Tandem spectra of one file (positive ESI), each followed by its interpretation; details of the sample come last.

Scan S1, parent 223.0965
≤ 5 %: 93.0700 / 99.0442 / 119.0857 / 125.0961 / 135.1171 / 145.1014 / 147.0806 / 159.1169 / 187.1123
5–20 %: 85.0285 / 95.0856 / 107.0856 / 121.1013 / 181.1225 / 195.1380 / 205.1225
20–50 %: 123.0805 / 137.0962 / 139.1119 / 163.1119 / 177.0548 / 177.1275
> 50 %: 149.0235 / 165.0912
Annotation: Ion C12H15O4+, likely [M+H]+ of C12H14O4; structure open. Confidence 0.98. Elutes at 926 s.
Possible structures for C12H14O4 [M+H]+ (probability): Diethyl phthalate, CCOC(=O)c1ccccc1C(=O)OCC (14%); something else (86%)
Peak assignments: 177.0548 C10H9O3+ (loss of C2H6O); 165.0912 C10H13O2+ (loss of C2H2O2); 149.0235 C8H5O3+ (loss of C4H10O); 145.1014 C11H13+ (loss of CH2O4); 139.1119 C9H15O+ (loss of C3O3); 137.0962 C9H13O+ (loss of C3H2O3); 123.0805 C8H11O+; 107.0856 C8H11+; 99.0442 C5H7O2+; 95.0856 C7H11+; 85.0285 C4H5O2+

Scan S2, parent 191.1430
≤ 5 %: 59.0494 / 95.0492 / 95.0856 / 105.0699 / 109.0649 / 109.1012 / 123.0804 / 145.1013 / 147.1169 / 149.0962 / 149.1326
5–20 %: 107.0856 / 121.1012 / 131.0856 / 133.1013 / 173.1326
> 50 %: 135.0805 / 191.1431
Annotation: The ion is C13H19O+. Confidence 1.00. Elutes at 922 s.
Peak assignments: 191.1431 C13H19O+ precursor; 173.1326 C13H17+ (loss of H2O); 147.1169 C11H15+ (loss of C2H4O); 135.0805 C9H11O+ (loss of C4H8); 133.1013 C10H13+ (loss of C3H6O); 131.0856 C10H11+ (loss of C3H8O); 107.0856 C8H11+ (loss of C5H8O); 95.0856 C7H11+ (loss of C6H8O); 95.0492 C6H7O+ (loss of C7H12)

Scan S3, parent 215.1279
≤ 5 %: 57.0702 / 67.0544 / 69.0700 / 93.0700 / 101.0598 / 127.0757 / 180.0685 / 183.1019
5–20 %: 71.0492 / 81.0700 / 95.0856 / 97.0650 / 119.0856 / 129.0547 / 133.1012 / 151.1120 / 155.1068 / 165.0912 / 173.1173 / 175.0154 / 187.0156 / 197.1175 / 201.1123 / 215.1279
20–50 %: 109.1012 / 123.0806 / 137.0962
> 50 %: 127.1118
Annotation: Ion C11H19O4+, likely [M+H]+ of C11H18O4; structure open. Confidence 0.96. Elutes at 918 s.
Peak assignments: 215.1279 C11H19O4+ precursor; 201.1123 C10H17O4+ (loss of CH2); 197.1175 C11H17O3+ (loss of H2O); 183.1019 C10H15O3+ (loss of CH4O); 173.1173 C9H17O3+ (loss of C2H2O); 165.0912 C10H13O2+ (loss of CH6O2); 155.1068 C9H15O2+ (loss of C2H4O2); 151.1120 C10H15O+ (loss of CH2O2 + H2O); 137.0962 C9H13O+ (loss of C2H6O3); 133.1012 C10H13+ (loss of CH6O4); 129.0547 C6H9O3+ (loss of C5H10O); 127.1118 C8H15O+ (loss of C3H4O3); 127.0757 C7H11O2+ (loss of C4H8O2); 123.0806 C8H11O+ (loss of C3H8O3); 119.0856 C9H11+ (loss of C2H8O4); 109.1012 C8H13+; 101.0598 C5H9O2+; 97.0650 C6H9O+; 95.0856 C7H11+; 93.0700 C7H9+; 81.0700 C6H9+; 71.0492 C4H7O+; 69.0700 C5H9+; 67.0544 C5H7+; 57.0702 C4H9+

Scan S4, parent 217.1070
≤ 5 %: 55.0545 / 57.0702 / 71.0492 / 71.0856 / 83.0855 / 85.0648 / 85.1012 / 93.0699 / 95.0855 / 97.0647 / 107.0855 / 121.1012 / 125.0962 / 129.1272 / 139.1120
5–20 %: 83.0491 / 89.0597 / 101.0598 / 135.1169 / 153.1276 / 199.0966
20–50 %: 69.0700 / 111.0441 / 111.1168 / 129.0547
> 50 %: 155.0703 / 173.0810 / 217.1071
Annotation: Ion formula probably C10H17O5+. Confidence 0.82. Elutes at 916 s.
Peak assignments: 217.1071 C10H17O5+ precursor; 199.0966 C10H15O4+ (loss of H2O); 173.0810 C8H13O4+ (loss of C2H4O); 155.0703 C8H11O3+ (loss of C2H6O2); 139.1120 C9H15O+ (loss of CH2O4); 129.1272 C8H17O+ (loss of C2O4); 129.0547 C6H9O3+ (loss of C4H8O2); 111.1168 C8H15+; 111.0441 C6H7O2+; 107.0855 C8H11+; 101.0598 C5H9O2+; 97.0647 C6H9O+; 89.0597 C4H9O2+; 85.0648 C5H9O+; 83.0855 C6H11+; 83.0491 C5H7O+; 69.0700 C5H9+; 57.0702 C4H9+; 55.0545 C4H7+

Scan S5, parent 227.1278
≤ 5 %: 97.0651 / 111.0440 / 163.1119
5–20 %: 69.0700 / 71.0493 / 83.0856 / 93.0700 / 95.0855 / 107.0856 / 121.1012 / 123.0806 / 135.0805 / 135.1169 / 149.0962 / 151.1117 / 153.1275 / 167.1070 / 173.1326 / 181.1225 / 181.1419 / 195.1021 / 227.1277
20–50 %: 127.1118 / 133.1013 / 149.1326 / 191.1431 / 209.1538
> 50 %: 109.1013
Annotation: The ion is C12H19O4+. Confidence 1.00. Elutes at 918 s.
Peak assignments: 227.1277 C12H19O4+ precursor; 195.1021 C11H15O3+ (loss of CH4O); 181.1225 C11H17O2+ (loss of CH2O2); 167.1070 C10H15O2+ (loss of C2H4O2); 163.1119 C11H15O+ (loss of CH2O2 + H2O); 153.1275 C10H17O+ (loss of C2H2O3); 151.1117 C10H15O+ (loss of C2H4O3); 149.1326 C11H17+ (loss of CH2O4); 149.0962 C10H13O+ (loss of C2H6O3); 135.1169 C10H15+ (loss of C2H4O4); 135.0805 C9H11O+ (loss of C3H8O3); 133.1013 C10H13+ (loss of C2H6O4); 127.1118 C8H15O+; 123.0806 C8H11O+; 111.0440 C6H7O2+; 109.1013 C8H13+; 107.0856 C8H11+; 97.0651 C6H9O+; 95.0855 C7H11+; 93.0700 C7H9+; 83.0856 C6H11+; 71.0493 C4H7O+; 69.0700 C5H9+

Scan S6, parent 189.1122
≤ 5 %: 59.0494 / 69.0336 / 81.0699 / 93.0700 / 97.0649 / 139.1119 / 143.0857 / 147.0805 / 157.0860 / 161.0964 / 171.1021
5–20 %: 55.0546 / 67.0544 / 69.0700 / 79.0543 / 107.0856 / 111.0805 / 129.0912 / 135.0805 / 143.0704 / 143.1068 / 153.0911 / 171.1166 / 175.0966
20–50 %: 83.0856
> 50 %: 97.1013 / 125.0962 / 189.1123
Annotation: The ion is C9H17O4+. Likely class: Fatty Acyls. Confidence 1.00. Elutes at 924 s.
Peak assignments: 189.1123 C9H17O4+ precursor; 175.0966 C8H15O4+ (loss of CH2); 171.1021 C9H15O3+ (loss of H2O); 157.0860 C8H13O3+ (loss of CH4O); 153.0911 C9H13O2+ (loss of 2 H2O); 143.1068 C8H15O2+ (loss of CH2O2); 143.0704 C7H11O3+ (loss of C2H6O); 135.0805 C9H11O+ (loss of 3 H2O); 129.0912 C7H13O2+ (loss of C2H4O2); 125.0962 C8H13O+ (loss of CH2O2 + H2O); 111.0805 C7H11O+ (loss of C2H6O3); 107.0856 C8H11+ (loss of CH6O4); 97.1013 C7H13+ (loss of C2H4O4); 97.0649 C6H9O+ (loss of C3H8O3); 83.0856 C6H11+; 81.0699 C6H9+; 79.0543 C6H7+; 69.0700 C5H9+; 67.0544 C5H7+; 55.0546 C4H7+

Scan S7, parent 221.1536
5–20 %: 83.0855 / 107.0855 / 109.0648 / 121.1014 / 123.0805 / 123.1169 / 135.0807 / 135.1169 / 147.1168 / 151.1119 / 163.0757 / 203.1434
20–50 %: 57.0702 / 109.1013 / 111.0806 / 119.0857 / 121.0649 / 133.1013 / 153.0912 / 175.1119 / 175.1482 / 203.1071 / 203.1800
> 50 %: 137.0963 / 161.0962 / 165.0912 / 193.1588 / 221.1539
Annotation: The ion is C14H21O2+. Confidence 1.00. Elutes at 921 s.
Peak assignments: 221.1539 C14H21O2+ precursor; 203.1434 C14H19O+ (loss of H2O); 193.1588 C13H21O+ (loss of CO); 175.1482 C13H19+ (loss of CH2O2); 175.1119 C12H15O+ (loss of C2H6O); 165.0912 C10H13O2+ (loss of C4H8); 163.0757 C10H11O2+ (loss of C4H10); 161.0962 C11H13O+ (loss of C3H8O); 153.0912 C9H13O2+ (loss of C5H8); 151.1119 C10H15O+ (loss of C4H6O); 147.1168 C11H15+ (loss of C3H6O2); 137.0963 C9H13O+ (loss of C5H8O); 135.1169 C10H15+ (loss of C4H6O2); 135.0807 C9H11O+ (loss of C5H10O); 133.1013 C10H13+ (loss of C4H8O2); 123.1169 C9H15+ (loss of C5H6O2); 123.0805 C8H11O+ (loss of C6H10O); 121.0649 C8H9O+; 119.0857 C9H11+; 111.0806 C7H11O+; 109.1013 C8H13+; 109.0648 C7H9O+; 107.0855 C8H11+; 83.0855 C6H11+; 57.0702 C4H9+

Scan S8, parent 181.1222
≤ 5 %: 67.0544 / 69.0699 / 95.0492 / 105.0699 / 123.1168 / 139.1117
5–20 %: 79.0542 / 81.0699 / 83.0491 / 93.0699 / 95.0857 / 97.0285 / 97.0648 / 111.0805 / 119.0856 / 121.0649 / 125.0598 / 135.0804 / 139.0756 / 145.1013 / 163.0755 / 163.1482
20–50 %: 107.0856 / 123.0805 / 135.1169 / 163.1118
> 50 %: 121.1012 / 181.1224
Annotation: The ion is C11H17O2+. Confidence 1.00. Elutes at 917 s.
Peak assignments: 181.1224 C11H17O2+ precursor; 163.1118 C11H15O+ (loss of H2O); 145.1013 C11H13+ (loss of 2 H2O); 139.1117 C9H15O+ (loss of C2H2O); 139.0756 C8H11O2+ (loss of C3H6); 135.1169 C10H15+ (loss of CH2O2); 135.0804 C9H11O+ (loss of C2H6O); 125.0598 C7H9O2+ (loss of C4H8); 123.1168 C9H15+ (loss of C2H2O2); 123.0805 C8H11O+ (loss of C3H6O); 121.0649 C8H9O+ (loss of C3H8O); 119.0856 C9H11+ (loss of C2H6O2); 111.0805 C7H11O+ (loss of C4H6O); 107.0856 C8H11+ (loss of C3H6O2); 105.0699 C8H9+ (loss of C3H8O2); 97.0648 C6H9O+ (loss of C5H8O); 97.0285 C5H5O2+ (loss of C6H12); 95.0857 C7H11+ (loss of C4H6O2); 95.0492 C6H7O+ (loss of C5H10O); 93.0699 C7H9+ (loss of C4H8O2); 83.0491 C5H7O+ (loss of C6H10O); 81.0699 C6H9+; 79.0542 C6H7+; 69.0699 C5H9+; 67.0544 C5H7+

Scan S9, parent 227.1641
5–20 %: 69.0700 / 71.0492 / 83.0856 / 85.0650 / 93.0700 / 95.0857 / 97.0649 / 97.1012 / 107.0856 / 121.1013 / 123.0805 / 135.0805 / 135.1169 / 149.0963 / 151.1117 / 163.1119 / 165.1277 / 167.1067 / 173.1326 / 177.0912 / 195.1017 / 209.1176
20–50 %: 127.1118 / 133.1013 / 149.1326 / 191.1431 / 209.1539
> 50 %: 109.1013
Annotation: Ion C13H23O3+, likely [M+H]+ of C13H22O3; structure open. Confidence 0.89. Elutes at 921 s.
Peak assignments: 209.1539 C13H21O2+ (loss of H2O); 191.1431 C13H19O+ (loss of 2 H2O); 173.1326 C13H17+ (loss of 3 H2O); 167.1067 C10H15O2+ (loss of C3H8O); 165.1277 C11H17O+ (loss of C2H6O2); 163.1119 C11H15O+ (loss of C2H8O2); 151.1117 C10H15O+ (loss of C3H8O2); 149.1326 C11H17+ (loss of C2H6O3); 149.0963 C10H13O+ (loss of C3H10O2); 135.1169 C10H15+ (loss of C3H8O3); 133.1013 C10H13+ (loss of C3H10O3); 127.1118 C8H15O+; 123.0805 C8H11O+; 109.1013 C8H13+; 107.0856 C8H11+; 97.1012 C7H13+; 97.0649 C6H9O+; 95.0857 C7H11+; 93.0700 C7H9+; 85.0650 C5H9O+; 83.0856 C6H11+; 71.0492 C4H7O+; 69.0700 C5H9+

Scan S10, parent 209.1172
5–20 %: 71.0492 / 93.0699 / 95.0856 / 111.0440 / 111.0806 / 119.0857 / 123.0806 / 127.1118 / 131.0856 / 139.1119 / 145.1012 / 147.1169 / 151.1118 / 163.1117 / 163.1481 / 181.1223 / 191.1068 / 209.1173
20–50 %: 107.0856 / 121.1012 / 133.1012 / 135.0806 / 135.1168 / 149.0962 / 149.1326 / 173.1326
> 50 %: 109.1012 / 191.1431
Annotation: The ion is C12H17O3+. Confidence 0.99. Elutes at 916 s.
Peak assignments: 209.1173 C12H17O3+ precursor; 191.1068 C12H15O2+ (loss of H2O); 181.1223 C11H17O2+ (loss of CO); 163.1117 C11H15O+ (loss of CH2O2); 151.1118 C10H15O+ (loss of C2H2O2); 149.0962 C10H13O+ (loss of C2H4O2); 147.1169 C11H15+ (loss of CH2O3); 145.1012 C11H13+ (loss of CH2O2 + H2O); 139.1119 C9H15O+ (loss of C3H2O2); 135.1168 C10H15+ (loss of C2H2O3); 135.0806 C9H11O+ (loss of C3H6O2); 133.1012 C10H13+ (loss of C2H4O3); 131.0856 C10H11+ (loss of C2H6O3); 127.1118 C8H15O+ (loss of C4H2O2); 123.0806 C8H11O+ (loss of C4H6O2); 119.0857 C9H11+ (loss of C3H6O3); 111.0806 C7H11O+ (loss of C5H6O2); 111.0440 C6H7O2+ (loss of C6H10O); 109.1012 C8H13+; 107.0856 C8H11+; 95.0856 C7H11+; 93.0699 C7H9+; 71.0492 C4H7O+

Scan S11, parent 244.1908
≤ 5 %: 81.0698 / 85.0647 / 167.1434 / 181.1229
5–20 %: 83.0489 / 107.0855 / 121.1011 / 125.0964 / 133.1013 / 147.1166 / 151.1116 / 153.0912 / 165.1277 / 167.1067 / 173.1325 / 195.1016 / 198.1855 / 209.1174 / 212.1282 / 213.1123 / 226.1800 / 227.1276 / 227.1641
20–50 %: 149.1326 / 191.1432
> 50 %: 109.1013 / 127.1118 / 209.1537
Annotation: Ion C13H26NO3+, likely [M+NH4]+ of C13H22O3; structure open. Confidence 0.95. Elutes at 923 s.
Peak assignments: 227.1641 C13H23O3+ (loss of NH3); 226.1800 C13H24NO2+ (loss of H2O); 209.1537 C13H21O2+ (loss of H2O + NH3); 198.1855 C12H24NO+ (loss of CH2O2); 191.1432 C13H19O+ (loss of 2 H2O + NH3); 181.1229 C11H17O2+ (loss of C2H9NO); 173.1325 C13H17+ (loss of H9NO3); 167.1434 C11H19O+ (loss of C2H7NO2); 167.1067 C10H15O2+ (loss of C3H11NO); 165.1277 C11H17O+ (loss of C2H9NO2); 151.1116 C10H15O+ (loss of C3H11NO2); 149.1326 C11H17+ (loss of C2H9NO3); 147.1166 C11H15+ (loss of C2H11NO3); 133.1013 C10H13+; 127.1118 C8H15O+; 125.0964 C8H13O+; 109.1013 C8H13+; 107.0855 C8H11+; 85.0647 C5H9O+; 83.0489 C5H7O+; 81.0698 C6H9+

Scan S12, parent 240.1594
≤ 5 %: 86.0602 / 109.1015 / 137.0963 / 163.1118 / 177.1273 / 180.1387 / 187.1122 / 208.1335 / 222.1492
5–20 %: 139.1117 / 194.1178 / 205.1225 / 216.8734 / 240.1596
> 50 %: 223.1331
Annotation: The ion is C13H22NO3+. Confidence 0.99. Elutes at 925 s.
Peak assignments: 240.1596 C13H22NO3+ precursor; 223.1331 C13H19O3+ (loss of NH3); 222.1492 C13H20NO2+ (loss of H2O); 205.1225 C13H17O2+ (loss of H2O + NH3); 194.1178 C11H16NO2+ (loss of C2H6O); 180.1387 C11H18NO+ (loss of C2H4O2); 139.1117 C9H15O+

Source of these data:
Listed for the study as a whole: Synechococcus, environmental samples
Acquired on: Q Exactive HF
Preparation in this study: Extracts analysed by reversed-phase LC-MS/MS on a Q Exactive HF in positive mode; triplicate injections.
Method: positive mode LC-MS/MS, Q Exactive HF
Material: algae extract
Study: DOM Interlab-LCMS 2021 - Lab24
